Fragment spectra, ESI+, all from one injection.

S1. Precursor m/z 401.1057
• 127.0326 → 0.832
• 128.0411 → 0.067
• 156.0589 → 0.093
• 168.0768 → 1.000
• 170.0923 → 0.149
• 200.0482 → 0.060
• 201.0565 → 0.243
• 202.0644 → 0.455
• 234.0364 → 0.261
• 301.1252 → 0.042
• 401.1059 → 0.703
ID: Main product ions: 168.0768 C7H10N3O2+, 127.0326 C5H7N2S+. Ion C14H21N6O4S2+, likely [M+H]+ of C14H20N6O4S2; structure open. Class: Carboxylic acids and derivatives. Retention 483 s.
Chance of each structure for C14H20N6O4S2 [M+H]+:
44% ovothiol A disulfide, Cn1cnc(SSc2ncn(C)c2CC(N)C(=O)O)c1CC(N)C(=O)O
14% Cn1cnc(CC(N)C(=O)O)c1SSc1c(CC(N)C(=O)O)ncn1C
42% not listed

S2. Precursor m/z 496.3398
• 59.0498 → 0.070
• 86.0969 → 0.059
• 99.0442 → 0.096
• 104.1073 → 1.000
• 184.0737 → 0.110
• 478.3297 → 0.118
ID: Fragment formulas: 478.3297 C24H49NO6P+, 184.0737 C5H15NO4P+, 104.1073 C5H14NO+, 99.0442 C5H7O2+. The ion is C24H51NO7P+. Class: Glycerophospholipids. Retention 484 s.

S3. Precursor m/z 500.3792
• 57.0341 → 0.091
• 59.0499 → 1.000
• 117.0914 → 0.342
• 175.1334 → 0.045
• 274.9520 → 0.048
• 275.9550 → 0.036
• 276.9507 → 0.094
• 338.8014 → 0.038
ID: Peaks explained: 117.0914 C6H13O2+, 59.0499 C3H7O+. [M+NH4]+ of C24H50O9: PPG (8), CC(O)COC(C)COC(C)COC(C)COC(C)COC(C)COC(C)COC(C)CO, or an isomer much like it. Class: Organooxygen compounds. Retention 484 s.
Chance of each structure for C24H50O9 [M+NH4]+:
40% PPG (8), CC(O)COC(C)COC(C)COC(C)COC(C)COC(C)COC(C)COC(C)CO
10% CC(O)COC(C)COC(C)COC(C)COCC(C)OCC(C)OCC(C)OCC(C)O
50% not listed

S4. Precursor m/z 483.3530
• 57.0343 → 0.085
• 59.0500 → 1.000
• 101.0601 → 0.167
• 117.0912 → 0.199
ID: Assigned ions: 117.0912 C6H13O2+, 59.0500 C3H7O+, 57.0343 C3H5O+. [M+H]+, C24H50O9, C(OC(C)COC(C)COC(C)COC(C)COC(C)COC(C)COC(C)CO)C(C)O, PPG (8) [level 2]. Retention 486 s.

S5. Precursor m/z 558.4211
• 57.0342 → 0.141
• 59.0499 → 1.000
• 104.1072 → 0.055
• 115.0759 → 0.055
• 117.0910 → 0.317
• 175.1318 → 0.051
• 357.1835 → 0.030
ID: Fragment formulas: 117.0910 C6H13O2+, 115.0759 C6H11O2+, 59.0499 C3H7O+, 57.0342 C3H5O+. [M+NH4]+ of C27H56O10: PPG (9), CC(O)COC(C)COC(C)COC(C)COC(C)COC(C)COC(C)COC(C)COC(C)CO, or an isomer much like it. Class: Organooxygen compounds. Retention 487 s.
Chance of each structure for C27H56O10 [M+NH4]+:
49% PPG (9), CC(O)COC(C)COC(C)COC(C)COC(C)COC(C)COC(C)COC(C)COC(C)CO
51% not listed

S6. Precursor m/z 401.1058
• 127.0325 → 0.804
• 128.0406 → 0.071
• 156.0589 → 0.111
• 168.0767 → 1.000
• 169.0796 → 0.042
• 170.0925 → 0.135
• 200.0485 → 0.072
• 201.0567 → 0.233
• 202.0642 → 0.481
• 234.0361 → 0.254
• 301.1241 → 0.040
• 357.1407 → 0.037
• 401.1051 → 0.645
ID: Main product ions: 168.0767 C7H10N3O2+, 127.0325 C5H7N2S+. Ion C14H21N6O4S2+, likely [M+H]+ of C14H20N6O4S2; structure open. Retention 488 s.
Chance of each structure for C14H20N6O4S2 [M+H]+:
44% ovothiol A disulfide, Cn1cnc(SSc2ncn(C)c2CC(N)C(=O)O)c1CC(N)C(=O)O
14% Cn1cnc(CC(N)C(=O)O)c1SSc1c(CC(N)C(=O)O)ncn1C
42% not listed

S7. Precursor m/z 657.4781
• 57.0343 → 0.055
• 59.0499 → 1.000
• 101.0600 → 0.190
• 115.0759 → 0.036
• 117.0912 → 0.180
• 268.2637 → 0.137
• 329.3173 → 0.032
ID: Fragment formulas: 117.0912 C6H13O2+, 101.0600 C5H9O2+, 59.0499 C3H7O+, 57.0343 C3H5O+. [M+H]+ of C33H68O12: PPG (11), CC(O)COC(C)COC(C)COC(C)COC(C)COC(C)COC(C)COC(C)COC(C)COC(C)COC(C)CO. Class: Organooxygen compounds. Retention 491 s.
Chance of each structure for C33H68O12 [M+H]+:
92% PPG (11), CC(O)COC(C)COC(C)COC(C)COC(C)COC(C)COC(C)COC(C)COC(C)COC(C)COC(C)CO
8% not listed

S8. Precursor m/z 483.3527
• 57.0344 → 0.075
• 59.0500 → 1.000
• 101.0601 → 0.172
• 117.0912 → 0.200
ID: Assigned ions: 117.0912 C6H13O2+, 59.0500 C3H7O+, 57.0344 C3H5O+. PPG (8), C24H50O9, [M+H]+, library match (level 2). SMILES O(CC(C)O)C(C)COC(C)COC(C)COC(C)COC(C)COC(C)COC(C)CO. Retention 491 s.

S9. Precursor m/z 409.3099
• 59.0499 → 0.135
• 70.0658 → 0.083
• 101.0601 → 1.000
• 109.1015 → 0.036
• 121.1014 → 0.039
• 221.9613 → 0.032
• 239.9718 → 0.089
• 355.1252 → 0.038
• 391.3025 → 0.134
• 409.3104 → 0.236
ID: The ion is C28H41O2+. This ion alone may not settle the call. Retention 492 s.

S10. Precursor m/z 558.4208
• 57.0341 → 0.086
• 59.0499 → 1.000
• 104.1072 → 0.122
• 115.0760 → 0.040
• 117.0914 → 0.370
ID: Peaks explained: 117.0914 C6H13O2+, 59.0499 C3H7O+. [M+NH4]+ of C27H56O10: PPG (9), CC(O)COC(C)COC(C)COC(C)COC(C)COC(C)COC(C)COC(C)COC(C)CO, or an isomer much like it. Retention 493 s.
Chance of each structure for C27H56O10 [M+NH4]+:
48% PPG (9), CC(O)COC(C)COC(C)COC(C)COC(C)COC(C)COC(C)COC(C)COC(C)CO
52% not listed

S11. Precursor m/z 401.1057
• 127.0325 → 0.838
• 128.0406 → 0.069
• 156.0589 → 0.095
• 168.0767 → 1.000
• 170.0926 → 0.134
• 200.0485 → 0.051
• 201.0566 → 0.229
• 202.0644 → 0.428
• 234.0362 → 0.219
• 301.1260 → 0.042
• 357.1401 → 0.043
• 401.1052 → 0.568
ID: Assigned ions: 202.0644 C7H12N3O2S+, 200.0485 C7H10N3O2S+, 170.0926 C7H12N3O2+, 168.0767 C7H10N3O2+, 156.0589 C6H10N3S+, 127.0325 C5H7N2S+. Ion C14H21N6O4S2+, likely [M+H]+ of C14H20N6O4S2; structure open. Class: Carboxylic acids and derivatives. Retention 494 s.
Chance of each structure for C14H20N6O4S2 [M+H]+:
44% ovothiol A disulfide, Cn1cnc(SSc2ncn(C)c2CC(N)C(=O)O)c1CC(N)C(=O)O
14% Cn1cnc(CC(N)C(=O)O)c1SSc1c(CC(N)C(=O)O)ncn1C
42% not listed

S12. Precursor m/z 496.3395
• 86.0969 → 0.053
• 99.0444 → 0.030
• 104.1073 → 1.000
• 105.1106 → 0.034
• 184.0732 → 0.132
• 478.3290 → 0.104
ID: Fragment formulas: 478.3290 C24H49NO6P+, 184.0732 C5H15NO4P+, 104.1073 C5H14NO+, 86.0969 C5H12N+. The ion is C24H51NO7P+. Retention 494 s.

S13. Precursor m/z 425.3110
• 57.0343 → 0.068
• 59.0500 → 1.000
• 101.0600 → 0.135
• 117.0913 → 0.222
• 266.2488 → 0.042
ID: Fragments: 117.0913 C6H13O2+, 59.0500 C3H7O+, 57.0343 C3H5O+. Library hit: PPG (7); C21H44O8; [M+H]+; C(O)C(C)OCC(C)OCC(C)OCC(C)OCC(C)OCC(C)OCC(C)O. Class: Organooxygen compounds. Retention 496 s.

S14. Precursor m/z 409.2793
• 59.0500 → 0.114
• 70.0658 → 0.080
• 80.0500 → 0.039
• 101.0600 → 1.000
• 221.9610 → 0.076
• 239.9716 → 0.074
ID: Peaks explained: 101.0600 C5H9O2+, 59.0500 C3H7O+. The ion is C20H41O8+. Retention 496 s.
Chance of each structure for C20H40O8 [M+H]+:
11% CC(=O)OCC(C)OCC(C)OCC(C)OCC(C)OCC(C)OCC(C)O (in silico)
8% CC(=O)OC(C)COC(C)COC(C)COC(C)COC(C)COC(C)CO (in silico)
81% not listed

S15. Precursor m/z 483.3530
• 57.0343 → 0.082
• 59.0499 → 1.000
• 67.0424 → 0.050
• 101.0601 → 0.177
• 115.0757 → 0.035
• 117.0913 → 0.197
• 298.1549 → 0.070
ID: Fragment formulas: 117.0913 C6H13O2+, 59.0499 C3H7O+. C24H50O9, seen as [M+H]+. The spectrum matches PPG (8), CC(O)COC(C)COC(C)COC(C)COC(C)COC(C)COC(C)COC(C)CO (MSI level 2). Belongs to Organooxygen compounds. Retention 497 s.

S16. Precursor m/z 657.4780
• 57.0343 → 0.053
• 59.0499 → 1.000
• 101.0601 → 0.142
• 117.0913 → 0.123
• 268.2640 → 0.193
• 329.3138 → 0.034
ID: Peaks explained: 101.0601 C5H9O2+, 59.0499 C3H7O+. [M+H]+ of C33H68O12: PPG (11), CC(O)COC(C)COC(C)COC(C)COC(C)COC(C)COC(C)COC(C)COC(C)COC(C)COC(C)CO. Class: Organooxygen compounds. Retention 497 s.
Chance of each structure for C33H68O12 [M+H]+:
92% PPG (11), CC(O)COC(C)COC(C)COC(C)COC(C)COC(C)COC(C)COC(C)COC(C)COC(C)COC(C)CO
8% not listed

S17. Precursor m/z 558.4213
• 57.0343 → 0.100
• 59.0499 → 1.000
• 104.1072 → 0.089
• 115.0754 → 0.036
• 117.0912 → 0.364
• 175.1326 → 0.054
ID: Main product ions: 175.1326 C9H19O3+, 117.0912 C6H13O2+, 59.0499 C3H7O+, 57.0343 C3H5O+. [M+NH4]+ of C27H56O10: PPG (9), CC(O)COC(C)COC(C)COC(C)COC(C)COC(C)COC(C)COC(C)COC(C)CO, or an isomer much like it. Class: Organooxygen compounds. Retention 498 s.
Chance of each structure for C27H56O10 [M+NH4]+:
48% PPG (9), CC(O)COC(C)COC(C)COC(C)COC(C)COC(C)COC(C)COC(C)COC(C)CO
52% not listed

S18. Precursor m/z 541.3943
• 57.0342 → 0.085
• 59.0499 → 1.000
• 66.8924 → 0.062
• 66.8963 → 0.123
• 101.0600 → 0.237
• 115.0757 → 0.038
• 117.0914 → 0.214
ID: Level 3: C27H56O10 | [M+H]+ | PPG (9) or isomer | CC(O)COC(C)COC(C)COC(C)COC(C)COC(C)COC(C)COC(C)COC(C)CO. Retention 499 s.

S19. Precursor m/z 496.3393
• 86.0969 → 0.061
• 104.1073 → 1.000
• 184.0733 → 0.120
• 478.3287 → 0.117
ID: Fragment formulas: 184.0733 C5H15NO4P+, 104.1073 C5H14NO+, 86.0969 C5H12N+. The ion is C24H51NO7P+. Class: Glycerophospholipids. Retention 499 s.

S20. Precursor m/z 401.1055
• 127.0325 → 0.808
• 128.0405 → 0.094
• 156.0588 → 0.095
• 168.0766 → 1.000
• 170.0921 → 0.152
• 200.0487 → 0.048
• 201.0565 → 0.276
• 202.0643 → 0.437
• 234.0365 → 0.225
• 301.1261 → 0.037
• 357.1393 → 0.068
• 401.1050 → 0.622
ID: Peaks explained: 202.0643 C7H12N3O2S+, 168.0766 C7H10N3O2+, 127.0325 C5H7N2S+. Ion C14H21N6O4S2+, likely [M+H]+ of C14H20N6O4S2; structure open. Class: Carboxylic acids and derivatives. Retention 499 s.
Chance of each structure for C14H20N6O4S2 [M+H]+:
44% ovothiol A disulfide, Cn1cnc(SSc2ncn(C)c2CC(N)C(=O)O)c1CC(N)C(=O)O
14% Cn1cnc(CC(N)C(=O)O)c1SSc1c(CC(N)C(=O)O)ncn1C
42% not listed

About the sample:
Source: Bathymodiolus azoricus
Acquired on: Q Exactive
Study design: Gill tissue from different Bathymodiolus mussel species was extracted to profile lipids and secondary metabolites by LC-MS/MS. The design compares species, with several individuals per species.
Preparation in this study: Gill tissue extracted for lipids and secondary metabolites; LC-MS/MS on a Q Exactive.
Sample metadata: material: gill tissue
Project: Bathymodiolus comp
